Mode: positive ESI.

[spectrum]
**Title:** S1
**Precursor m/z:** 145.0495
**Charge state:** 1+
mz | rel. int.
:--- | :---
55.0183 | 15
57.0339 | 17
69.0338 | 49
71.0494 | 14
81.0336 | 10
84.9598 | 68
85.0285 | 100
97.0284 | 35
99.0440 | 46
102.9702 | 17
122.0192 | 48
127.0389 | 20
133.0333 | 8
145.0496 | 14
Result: The ion is C6H9O4+. tR 0.6 min.
Peak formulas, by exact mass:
- 55.0183: C3H3O+
- 57.0339: C3H5O+
- 69.0338: C4H5O+
- 71.0494: C4H7O+
- 81.0336: C5H5O+
- 85.0285: C4H5O2+
- 97.0284: C5H5O2+
- 99.0440: C5H7O2+
- 127.0389: C6H7O3+
- 145.0496: C6H9O4+ precursor

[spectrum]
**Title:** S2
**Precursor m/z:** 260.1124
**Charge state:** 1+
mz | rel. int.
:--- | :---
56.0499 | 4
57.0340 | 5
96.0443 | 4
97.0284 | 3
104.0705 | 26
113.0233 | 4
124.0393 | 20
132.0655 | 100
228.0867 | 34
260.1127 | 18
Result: Best ion formula, uncertain: C11H18NO6+. tR 0.6 min.
Peak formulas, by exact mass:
- 57.0340: C3H5O+
- 96.0443: C5H6NO+
- 104.0705: C4H10NO2+
- 124.0393: C6H6NO2+
- 132.0655: C5H10NO3+
- 228.0867: C10H14NO5+
- 260.1127: C11H18NO6+ precursor

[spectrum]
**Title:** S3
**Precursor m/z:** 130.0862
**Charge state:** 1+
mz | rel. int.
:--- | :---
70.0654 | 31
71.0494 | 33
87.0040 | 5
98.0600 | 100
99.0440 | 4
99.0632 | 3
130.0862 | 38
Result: The ion is C6H12NO2+. tR 0.6 min.
Peak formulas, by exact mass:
- 70.0654: C4H8N+
- 71.0494: C4H7O+
- 98.0600: C5H8NO+
- 130.0862: C6H12NO2+ precursor

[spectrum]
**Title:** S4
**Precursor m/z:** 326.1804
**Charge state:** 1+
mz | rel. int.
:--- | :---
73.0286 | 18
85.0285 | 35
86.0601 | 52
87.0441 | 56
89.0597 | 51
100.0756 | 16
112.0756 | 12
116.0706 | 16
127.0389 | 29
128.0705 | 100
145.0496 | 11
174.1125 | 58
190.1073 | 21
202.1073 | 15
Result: Best ion formula, uncertain: C13H28NO8+. tR 0.6 min.
Peak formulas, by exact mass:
- 73.0286: C3H5O2+
- 85.0285: C4H5O2+
- 86.0601: C4H8NO+
- 87.0441: C4H7O2+
- 89.0597: C4H9O2+
- 100.0756: C5H10NO+
- 112.0756: C6H10NO+
- 116.0706: C5H10NO2+
- 127.0389: C6H7O3+
- 128.0705: C6H10NO2+
- 145.0496: C6H9O4+
- 174.1125: C8H16NO3+
- 190.1073: C8H16NO4+

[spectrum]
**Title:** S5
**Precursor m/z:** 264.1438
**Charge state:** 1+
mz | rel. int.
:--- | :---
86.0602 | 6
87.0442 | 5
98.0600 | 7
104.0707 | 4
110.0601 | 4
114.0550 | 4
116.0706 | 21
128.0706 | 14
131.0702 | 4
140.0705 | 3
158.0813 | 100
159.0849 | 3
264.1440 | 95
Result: The ion is C11H22NO6+. tR 0.6 min.
Peak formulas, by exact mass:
- 86.0602: C4H8NO+
- 87.0442: C4H7O2+
- 98.0600: C5H8NO+
- 110.0601: C6H8NO+
- 114.0550: C5H8NO2+
- 116.0706: C5H10NO2+
- 128.0706: C6H10NO2+
- 158.0813: C7H12NO3+
- 264.1440: C11H22NO6+ precursor

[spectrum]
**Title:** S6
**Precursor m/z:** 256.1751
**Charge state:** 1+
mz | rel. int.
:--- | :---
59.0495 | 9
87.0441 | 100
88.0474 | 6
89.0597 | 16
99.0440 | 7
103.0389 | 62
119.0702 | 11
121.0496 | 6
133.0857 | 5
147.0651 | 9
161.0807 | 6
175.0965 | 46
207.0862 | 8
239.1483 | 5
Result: Ion C10H26NO6+, likely [M+NH4]+ of C10H22O6; structure open. tR 0.7 min.
Peak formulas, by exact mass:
- 59.0495: C3H7O+
- 87.0441: C4H7O2+
- 89.0597: C4H9O2+
- 99.0440: C5H7O2+
- 103.0389: C4H7O3+
- 119.0702: C5H11O3+
- 121.0496: C4H9O4+
- 161.0807: C7H13O4+
- 175.0965: C8H15O4+
- 239.1483: C10H23O6+

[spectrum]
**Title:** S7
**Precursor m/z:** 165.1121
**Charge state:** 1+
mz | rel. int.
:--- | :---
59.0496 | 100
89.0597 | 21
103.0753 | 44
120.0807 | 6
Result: The ion is C7H17O4+. tR 0.7 min.
Peak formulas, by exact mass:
- 59.0496: C3H7O+
- 89.0597: C4H9O2+
- 103.0753: C5H11O2+

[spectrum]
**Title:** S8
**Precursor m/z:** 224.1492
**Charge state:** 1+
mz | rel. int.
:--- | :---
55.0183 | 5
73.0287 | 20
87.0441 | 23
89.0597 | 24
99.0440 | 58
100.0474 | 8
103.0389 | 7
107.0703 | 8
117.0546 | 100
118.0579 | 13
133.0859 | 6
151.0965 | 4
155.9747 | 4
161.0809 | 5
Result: Ion C9H22NO5+, likely [M+NH4]+ of C9H18O5; structure open. tR 0.7 min.
Peak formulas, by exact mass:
- 55.0183: C3H3O+
- 73.0287: C3H5O2+
- 87.0441: C4H7O2+
- 89.0597: C4H9O2+
- 99.0440: C5H7O2+
- 103.0389: C4H7O3+
- 107.0703: C4H11O3+
- 117.0546: C5H9O3+
- 151.0965: C6H15O4+
- 161.0809: C7H13O4+

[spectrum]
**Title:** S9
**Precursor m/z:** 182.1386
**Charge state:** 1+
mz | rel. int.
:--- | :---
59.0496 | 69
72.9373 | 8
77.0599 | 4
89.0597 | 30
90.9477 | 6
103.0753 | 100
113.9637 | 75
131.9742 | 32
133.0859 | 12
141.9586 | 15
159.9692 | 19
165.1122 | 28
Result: Ion C7H20NO4+, likely [M+NH4]+ of C7H16O4; structure open. tR 0.7 min.
Chance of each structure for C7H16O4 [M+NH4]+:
- 0.28 Triethylene glycol monomethyl ether, COCCOCCOCCO
- 0.13 1-[2-(2-hydroxyethoxy)ethoxy]propan-2-ol, CC(O)COCCOCCO
- 0.07 3-[2-(2-hydroxyethoxy)ethoxy]propan-1-ol, OCCCOCCOCCO
- 0.03 2-[2-(2-hydroxyethoxy)ethoxy]propan-1-ol, CC(CO)OCCOCCO (in silico)
- 0.49 other
Peak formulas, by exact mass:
- 59.0496: C3H7O+
- 89.0597: C4H9O2+
- 103.0753: C5H11O2+
- 165.1122: C7H17O4+

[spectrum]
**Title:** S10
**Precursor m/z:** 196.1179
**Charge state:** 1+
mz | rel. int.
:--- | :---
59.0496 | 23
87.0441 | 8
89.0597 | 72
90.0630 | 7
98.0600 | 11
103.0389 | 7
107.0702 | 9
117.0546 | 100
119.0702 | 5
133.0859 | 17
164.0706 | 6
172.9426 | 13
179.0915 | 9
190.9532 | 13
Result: Ion C7H18NO5+, likely [M+NH4]+ of C7H14O5; structure open. tR 0.7 min.
Chance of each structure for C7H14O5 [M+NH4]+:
- 0.11 2-(2-hydroxyethoxy)ethyl 2-methoxyacetate, COCC(=O)OCCOCCO
- 0.05 methyl 2-[2-(2-hydroxyethoxy)ethoxy]acetate, COC(=O)COCCOCCO
- 0.84 other
Peak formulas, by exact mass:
- 59.0496: C3H7O+
- 87.0441: C4H7O2+
- 89.0597: C4H9O2+
- 103.0389: C4H7O3+
- 107.0702: C4H11O3+
- 117.0546: C5H9O3+
- 119.0702: C5H11O3+
- 179.0915: C7H15O5+

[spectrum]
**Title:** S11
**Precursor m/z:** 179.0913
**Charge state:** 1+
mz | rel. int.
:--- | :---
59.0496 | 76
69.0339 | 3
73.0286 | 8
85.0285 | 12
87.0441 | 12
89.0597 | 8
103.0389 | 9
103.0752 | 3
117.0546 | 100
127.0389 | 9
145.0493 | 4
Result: Ion C7H15O5+, likely [M+H]+ of C7H14O5; structure open. tR 0.7 min.
Chance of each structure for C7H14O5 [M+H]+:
- 0.07 2-(2-hydroxyethoxy)ethyl 2-methoxyacetate, COCC(=O)OCCOCCO
- 0.06 methyl 2-[2-(2-hydroxyethoxy)ethoxy]acetate, COC(=O)COCCOCCO
- 0.87 other
Peak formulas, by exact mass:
- 59.0496: C3H7O+
- 73.0286: C3H5O2+
- 85.0285: C4H5O2+
- 87.0441: C4H7O2+
- 89.0597: C4H9O2+
- 103.0389: C4H7O3+
- 117.0546: C5H9O3+
- 127.0389: C6H7O3+

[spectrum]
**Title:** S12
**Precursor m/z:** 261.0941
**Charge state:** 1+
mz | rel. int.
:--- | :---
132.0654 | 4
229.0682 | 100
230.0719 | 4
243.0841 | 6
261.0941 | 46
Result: Ion C9H18NaO7+, likely [M+Na]+ of C9H18O7; structure open. tR 0.7 min.
Peak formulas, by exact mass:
- 229.0682: C8H14NaO6+
- 243.0841: C9H16NaO6+
- 261.0941: C9H18NaO7+ precursor

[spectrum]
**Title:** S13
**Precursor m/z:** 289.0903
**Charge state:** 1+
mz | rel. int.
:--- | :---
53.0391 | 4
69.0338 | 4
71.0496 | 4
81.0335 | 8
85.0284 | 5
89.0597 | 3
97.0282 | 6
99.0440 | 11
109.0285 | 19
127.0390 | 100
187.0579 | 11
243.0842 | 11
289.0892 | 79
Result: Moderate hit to 2-methyl-3-[(2S,3R,4S,5S,6R)-3,4,5-trihydroxy-6-(hydroxymethyl)oxan-2-yl]oxypyran-4-one, Cc1occc(=O)c1OC1OC(CO)C(O)C(O)C1O; C12H16O8 as [M+H]+. The formula is firmer than the structure. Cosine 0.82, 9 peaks. tR 0.8 min.
Peak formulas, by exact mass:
- 53.0391: C4H5+
- 69.0338: C4H5O+
- 81.0335: C5H5O+
- 85.0284: C4H5O2+
- 97.0282: C5H5O2+
- 109.0285: C6H5O2+
- 127.0390: C6H7O3+
- 289.0892: C12H17O8+ precursor

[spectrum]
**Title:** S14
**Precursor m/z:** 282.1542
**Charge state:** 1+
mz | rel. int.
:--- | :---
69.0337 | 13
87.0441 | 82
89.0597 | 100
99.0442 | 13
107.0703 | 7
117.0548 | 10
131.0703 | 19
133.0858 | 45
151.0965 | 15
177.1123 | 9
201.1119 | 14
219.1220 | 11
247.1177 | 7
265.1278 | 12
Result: Ion C11H24NO7+, likely [M+NH4]+ of C11H20O7; structure open. tR 0.8 min.
Chance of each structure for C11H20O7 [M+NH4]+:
- 0.16 C=C(OCCOCCOCCOCCO)C(=O)O
- 0.03 OCCOCCOCCOCCOC1OC2OC12
- 0.03 CC(=O)C(=O)OCCOCCOCCOCCO (in silico)
- 0.78 other
Peak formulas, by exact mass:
- 69.0337: C4H5O+
- 87.0441: C4H7O2+
- 89.0597: C4H9O2+
- 99.0442: C5H7O2+
- 107.0703: C4H11O3+
- 117.0548: C5H9O3+
- 131.0703: C6H11O3+
- 151.0965: C6H15O4+
- 177.1123: C8H17O4+
- 201.1119: C10H17O4+
- 219.1220: C10H19O5+
- 247.1177: C11H19O6+
- 265.1278: C11H21O7+

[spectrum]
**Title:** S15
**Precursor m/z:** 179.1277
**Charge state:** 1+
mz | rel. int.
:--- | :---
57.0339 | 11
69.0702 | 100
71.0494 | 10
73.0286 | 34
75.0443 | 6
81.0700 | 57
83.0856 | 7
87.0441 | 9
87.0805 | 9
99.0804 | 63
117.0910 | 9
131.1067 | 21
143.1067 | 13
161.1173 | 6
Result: The ion is C8H19O4+. tR 0.8 min.
Peak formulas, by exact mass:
- 57.0339: C3H5O+
- 69.0702: C5H9+
- 71.0494: C4H7O+
- 73.0286: C3H5O2+
- 75.0443: C3H7O2+
- 81.0700: C6H9+
- 83.0856: C6H11+
- 87.0441: C4H7O2+
- 87.0805: C5H11O+
- 99.0804: C6H11O+
- 117.0910: C6H13O2+
- 131.1067: C7H15O2+
- 143.1067: C8H15O2+
- 161.1173: C8H17O3+

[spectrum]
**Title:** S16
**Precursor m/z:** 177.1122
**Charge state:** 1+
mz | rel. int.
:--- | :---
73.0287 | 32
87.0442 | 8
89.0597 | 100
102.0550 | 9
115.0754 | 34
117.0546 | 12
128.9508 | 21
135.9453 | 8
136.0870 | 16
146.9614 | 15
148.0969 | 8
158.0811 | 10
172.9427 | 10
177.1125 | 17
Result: The ion is C8H17O4+. tR 0.9 min.
Peak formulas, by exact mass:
- 73.0287: C3H5O2+
- 87.0442: C4H7O2+
- 89.0597: C4H9O2+
- 115.0754: C6H11O2+
- 117.0546: C5H9O3+
- 177.1125: C8H17O4+ precursor

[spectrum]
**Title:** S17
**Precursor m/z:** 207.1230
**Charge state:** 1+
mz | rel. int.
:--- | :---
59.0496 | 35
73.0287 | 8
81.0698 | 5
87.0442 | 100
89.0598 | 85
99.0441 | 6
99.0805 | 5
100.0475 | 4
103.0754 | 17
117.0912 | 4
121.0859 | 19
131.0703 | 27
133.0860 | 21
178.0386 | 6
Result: The ion is C9H19O5+. tR 1.0 min.
Peak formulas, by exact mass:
- 59.0496: C3H7O+
- 73.0287: C3H5O2+
- 81.0698: C6H9+
- 87.0442: C4H7O2+
- 89.0598: C4H9O2+
- 99.0441: C5H7O2+
- 99.0805: C6H11O+
- 103.0754: C5H11O2+
- 117.0912: C6H13O2+
- 121.0859: C5H13O3+
- 131.0703: C6H11O3+

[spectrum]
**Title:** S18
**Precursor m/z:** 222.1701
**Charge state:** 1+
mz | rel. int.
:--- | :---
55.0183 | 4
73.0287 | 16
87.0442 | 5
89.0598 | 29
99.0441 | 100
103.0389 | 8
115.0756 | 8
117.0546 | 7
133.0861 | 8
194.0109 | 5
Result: Ion C10H24NO4+, likely [M+NH4]+ of C10H20O4; structure open. tR 1.0 min.
Peak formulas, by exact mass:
- 73.0287: C3H5O2+
- 87.0442: C4H7O2+
- 89.0598: C4H9O2+
- 99.0441: C5H7O2+
- 103.0389: C4H7O3+
- 115.0756: C6H11O2+
- 117.0546: C5H9O3+

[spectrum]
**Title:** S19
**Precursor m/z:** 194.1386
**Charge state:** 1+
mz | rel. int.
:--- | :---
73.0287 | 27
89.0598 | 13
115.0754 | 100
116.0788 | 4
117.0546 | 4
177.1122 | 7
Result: The ion is C8H20NO4+. tR 1.0 min.
Peak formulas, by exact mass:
- 73.0287: C3H5O2+
- 89.0598: C4H9O2+
- 115.0754: C6H11O2+
- 177.1122: C8H17O4+

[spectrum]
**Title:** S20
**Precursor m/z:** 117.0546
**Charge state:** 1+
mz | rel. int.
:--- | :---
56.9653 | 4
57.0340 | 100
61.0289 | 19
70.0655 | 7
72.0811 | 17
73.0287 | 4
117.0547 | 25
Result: Ion C5H9O3+, likely [M+H]+ of C5H8O3; structure open. tR 1.0 min.
Peak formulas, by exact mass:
- 57.0340: C3H5O+
- 61.0289: C2H5O2+
- 73.0287: C3H5O2+
- 117.0547: C5H9O3+ precursor

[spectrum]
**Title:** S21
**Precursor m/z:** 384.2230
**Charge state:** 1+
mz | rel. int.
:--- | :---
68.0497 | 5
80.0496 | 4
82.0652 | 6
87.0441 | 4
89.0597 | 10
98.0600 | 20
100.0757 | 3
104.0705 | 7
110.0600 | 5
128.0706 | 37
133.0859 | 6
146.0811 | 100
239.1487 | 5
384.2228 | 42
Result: Precursor ion composition C16H34NO9+; no structure assigned. tR 1.0 min.
Peak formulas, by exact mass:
- 68.0497: C4H6N+
- 80.0496: C5H6N+
- 82.0652: C5H8N+
- 89.0597: C4H9O2+
- 98.0600: C5H8NO+
- 104.0705: C4H10NO2+
- 110.0600: C6H8NO+
- 128.0706: C6H10NO2+
- 146.0811: C6H12NO3+
- 239.1487: C10H23O6+
- 384.2228: C16H34NO9+ precursor

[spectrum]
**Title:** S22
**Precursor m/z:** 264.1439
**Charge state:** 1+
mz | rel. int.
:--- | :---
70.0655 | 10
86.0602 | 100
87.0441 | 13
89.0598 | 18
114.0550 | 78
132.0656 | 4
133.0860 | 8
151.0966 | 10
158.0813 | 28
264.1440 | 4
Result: The ion is C11H22NO6+. tR 1.3 min.
Peak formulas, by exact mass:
- 70.0655: C4H8N+
- 86.0602: C4H8NO+
- 87.0441: C4H7O2+
- 89.0598: C4H9O2+
- 114.0550: C5H8NO2+
- 151.0966: C6H15O4+
- 158.0813: C7H12NO3+
- 264.1440: C11H22NO6+ precursor

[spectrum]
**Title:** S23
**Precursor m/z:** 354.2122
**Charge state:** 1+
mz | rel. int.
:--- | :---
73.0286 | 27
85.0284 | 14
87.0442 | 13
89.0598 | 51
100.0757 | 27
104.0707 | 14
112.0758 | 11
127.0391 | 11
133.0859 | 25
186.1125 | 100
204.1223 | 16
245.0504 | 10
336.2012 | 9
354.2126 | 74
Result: Best ion formula, uncertain: C15H32NO8+. This ion alone may not settle the call. tR 1.3 min.
Peak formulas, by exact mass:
- 73.0286: C3H5O2+
- 85.0284: C4H5O2+
- 87.0442: C4H7O2+
- 89.0598: C4H9O2+
- 100.0757: C5H10NO+
- 104.0707: C4H10NO2+
- 112.0758: C6H10NO+
- 127.0391: C6H7O3+
- 186.1125: C9H16NO3+
- 204.1223: C9H18NO4+
- 336.2012: C15H30NO7+
- 354.2126: C15H32NO8+ precursor

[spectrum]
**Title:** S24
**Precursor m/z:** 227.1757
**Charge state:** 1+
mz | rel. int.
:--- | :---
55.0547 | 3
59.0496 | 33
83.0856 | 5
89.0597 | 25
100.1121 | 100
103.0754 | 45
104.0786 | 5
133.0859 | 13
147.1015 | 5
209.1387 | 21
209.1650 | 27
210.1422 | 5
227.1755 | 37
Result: The ion is C12H23N2O2+. tR 1.3 min.
Peak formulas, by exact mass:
- 59.0496: C3H7O+
- 83.0856: C6H11+
- 100.1121: C6H14N+
- 103.0754: C5H11O2+
- 209.1650: C12H21N2O+
- 227.1755: C12H23N2O2+ precursor

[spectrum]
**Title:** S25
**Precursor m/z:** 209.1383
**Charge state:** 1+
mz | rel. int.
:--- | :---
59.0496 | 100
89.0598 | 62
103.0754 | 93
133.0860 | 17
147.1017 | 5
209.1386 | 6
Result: The ion is C9H21O5+. Class: Organooxygen compounds. tR 1.3 min.
Peak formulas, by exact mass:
- 59.0496: C3H7O+
- 89.0598: C4H9O2+
- 103.0754: C5H11O2+
- 147.1017: C7H15O3+
- 209.1386: C9H21O5+ precursor

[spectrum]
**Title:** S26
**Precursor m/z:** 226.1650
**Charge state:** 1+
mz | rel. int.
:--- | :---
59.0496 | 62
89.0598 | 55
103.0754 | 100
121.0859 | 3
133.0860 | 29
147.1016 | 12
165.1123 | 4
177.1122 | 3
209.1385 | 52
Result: Ion C9H24NO5+, likely [M+NH4]+ of C9H20O5; structure open. tR 1.3 min.
Chance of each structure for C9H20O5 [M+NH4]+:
- 0.45 COCCOCCOCCOCCO
- 0.05 3-[2-[2-(2-hydroxyethoxy)ethoxy]ethoxy]propan-1-ol, OCCCOCCOCCOCCO (in silico)
- 0.03 1-[2-[2-(2-hydroxyethoxy)ethoxy]ethoxy]propan-2-ol, CC(O)COCCOCCOCCO (in silico)
- 0.47 other
Peak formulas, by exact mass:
- 59.0496: C3H7O+
- 89.0598: C4H9O2+
- 103.0754: C5H11O2+
- 147.1016: C7H15O3+
- 209.1385: C9H21O5+

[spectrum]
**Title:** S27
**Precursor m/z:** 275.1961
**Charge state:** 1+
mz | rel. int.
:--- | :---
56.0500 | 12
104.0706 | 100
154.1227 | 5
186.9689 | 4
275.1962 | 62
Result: The ion is C13H27N2O4+. tR 1.4 min.
Chance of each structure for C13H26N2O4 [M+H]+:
- 0.14 NCC1(CC(=O)NC(CO)(CO)CO)CCCCC1
- 0.86 other
Peak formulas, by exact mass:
- 56.0500: C3H6N+
- 104.0706: C4H10NO2+
- 154.1227: C9H16NO+
- 275.1962: C13H27N2O4+ precursor

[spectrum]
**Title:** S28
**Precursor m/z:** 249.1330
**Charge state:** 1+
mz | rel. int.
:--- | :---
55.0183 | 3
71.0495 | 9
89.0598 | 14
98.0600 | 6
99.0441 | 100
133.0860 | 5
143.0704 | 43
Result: The ion is C11H21O6+. tR 1.4 min.
Peak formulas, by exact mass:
- 71.0495: C4H7O+
- 89.0598: C4H9O2+
- 99.0441: C5H7O2+
- 143.0704: C7H11O3+

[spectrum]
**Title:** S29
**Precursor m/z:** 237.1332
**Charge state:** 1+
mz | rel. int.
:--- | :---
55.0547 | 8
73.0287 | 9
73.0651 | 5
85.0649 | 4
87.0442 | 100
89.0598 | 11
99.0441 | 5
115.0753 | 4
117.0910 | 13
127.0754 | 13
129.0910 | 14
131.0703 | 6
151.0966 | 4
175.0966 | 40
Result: Ion C10H21O6+, likely [M+H]+ of C10H20O6; structure open. tR 1.5 min.
Chance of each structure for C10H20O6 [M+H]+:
- 0.08 OCCOC=COCCOCCOCCO
- 0.04 1,4,7,10,13-pentaoxacyclopentadecan-2-ol, OC1COCCOCCOCCOCCO1
- 0.88 other
Peak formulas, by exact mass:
- 55.0547: C4H7+
- 73.0287: C3H5O2+
- 73.0651: C4H9O+
- 87.0442: C4H7O2+
- 89.0598: C4H9O2+
- 99.0441: C5H7O2+
- 117.0910: C6H13O2+
- 127.0754: C7H11O2+
- 129.0910: C7H13O2+
- 131.0703: C6H11O3+
- 175.0966: C8H15O4+

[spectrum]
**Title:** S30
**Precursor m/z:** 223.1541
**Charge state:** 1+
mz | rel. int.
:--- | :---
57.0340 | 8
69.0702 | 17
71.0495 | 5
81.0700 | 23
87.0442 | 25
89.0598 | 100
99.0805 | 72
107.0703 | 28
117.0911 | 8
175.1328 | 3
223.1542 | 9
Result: Level 3: related to the [M+H]+ ion of 2,2'-(Oxydimethanediyl)bis(2-ethylpropane-1,3-diol), CCC(CO)(CO)COCC(CC)(CO)CO, with -C2H4 (-28.0313 Da). So [M+H]+ of C10H22O5. The scaffold is a hypothesis. tR 1.5 min.
Peak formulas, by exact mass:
- 57.0340: C3H5O+
- 69.0702: C5H9+
- 71.0495: C4H7O+
- 81.0700: C6H9+
- 87.0442: C4H7O2+
- 89.0598: C4H9O2+
- 99.0805: C6H11O+
- 107.0703: C4H11O3+
- 117.0911: C6H13O2+
- 175.1328: C9H19O3+
- 223.1542: C10H23O5+ precursor

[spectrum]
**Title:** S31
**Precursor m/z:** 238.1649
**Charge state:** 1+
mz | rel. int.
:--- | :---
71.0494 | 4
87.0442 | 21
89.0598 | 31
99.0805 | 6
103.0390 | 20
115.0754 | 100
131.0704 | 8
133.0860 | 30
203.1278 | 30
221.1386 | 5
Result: Ion C10H24NO5+, likely [M+NH4]+ of C10H20O5; structure open. tR 1.5 min.
Chance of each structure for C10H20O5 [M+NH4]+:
- 0.41 4-[2-[2-(2-hydroxyethoxy)ethoxy]ethoxy]butan-2-one, CC(=O)CCOCCOCCOCCO
- 0.13 2-[2-[2-(2-ethenoxyethoxy)ethoxy]ethoxy]ethanol, C=COCCOCCOCCOCCO
- 0.46 other
Peak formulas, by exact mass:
- 87.0442: C4H7O2+
- 89.0598: C4H9O2+
- 99.0805: C6H11O+
- 103.0390: C4H7O3+
- 115.0754: C6H11O2+
- 203.1278: C10H19O4+
- 221.1386: C10H21O5+

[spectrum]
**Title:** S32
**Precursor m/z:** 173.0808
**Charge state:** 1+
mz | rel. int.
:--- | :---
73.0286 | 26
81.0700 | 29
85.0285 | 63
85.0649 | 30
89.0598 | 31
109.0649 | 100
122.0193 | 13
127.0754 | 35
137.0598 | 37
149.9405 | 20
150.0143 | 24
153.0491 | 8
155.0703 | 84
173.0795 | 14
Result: Ion C8H13O4+, likely [M+H]+ of C8H12O4; structure open. tR 1.5 min.
Peak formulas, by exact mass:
- 73.0286: C3H5O2+
- 81.0700: C6H9+
- 85.0285: C4H5O2+
- 85.0649: C5H9O+
- 89.0598: C4H9O2+
- 109.0649: C7H9O+
- 127.0754: C7H11O2+
- 137.0598: C8H9O2+
- 155.0703: C8H11O3+
- 173.0795: C8H13O4+ precursor

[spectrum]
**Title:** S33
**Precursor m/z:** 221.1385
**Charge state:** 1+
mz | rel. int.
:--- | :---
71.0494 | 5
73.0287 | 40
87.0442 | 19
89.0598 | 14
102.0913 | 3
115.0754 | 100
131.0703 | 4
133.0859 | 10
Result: Ion C10H21O5+, likely [M+H]+ of C10H20O5; structure open. tR 1.5 min.
Chance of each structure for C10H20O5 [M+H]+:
- 0.46 4-[2-[2-(2-hydroxyethoxy)ethoxy]ethoxy]butan-2-one, CC(=O)CCOCCOCCOCCO
- 0.09 2-[2-[2-(2-ethenoxyethoxy)ethoxy]ethoxy]ethanol, C=COCCOCCOCCOCCO
- 0.45 other
Peak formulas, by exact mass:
- 71.0494: C4H7O+
- 73.0287: C3H5O2+
- 87.0442: C4H7O2+
- 89.0598: C4H9O2+
- 115.0754: C6H11O2+

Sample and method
Source given for the study: environmental samples
Acquired on: Q Exactive
Preparation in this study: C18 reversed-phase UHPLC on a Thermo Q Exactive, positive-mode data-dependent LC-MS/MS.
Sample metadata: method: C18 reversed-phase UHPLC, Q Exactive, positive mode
Project: EMP 500 Metabolomics
Accession: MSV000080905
